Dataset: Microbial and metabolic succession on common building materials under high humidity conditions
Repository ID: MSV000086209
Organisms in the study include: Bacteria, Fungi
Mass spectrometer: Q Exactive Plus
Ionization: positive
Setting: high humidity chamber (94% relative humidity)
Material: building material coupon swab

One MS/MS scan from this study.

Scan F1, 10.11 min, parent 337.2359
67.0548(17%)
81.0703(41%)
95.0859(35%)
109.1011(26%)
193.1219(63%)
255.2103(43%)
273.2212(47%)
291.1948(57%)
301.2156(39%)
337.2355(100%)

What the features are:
F1 (337.2359): Ion formula C20H33O4+; adduct and structure open.
Peaks:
- 67.0548 = C5H7+
- 81.0703 = C6H9+
- 95.0859 = C7H11+
- 109.1011 = C8H13+
- 193.1219 = C12H17O2+
- 255.2103 = C19H27+ (loss of CH6O4)
- 273.2212 = C19H29O+ (loss of CH2O2 + H2O)
- 291.1948 = C18H27O3+ (loss of C2H6O)
- 301.2156 = C20H29O2+ (loss of 2 H2O)
- 337.2355 = C20H33O4+ (precursor)
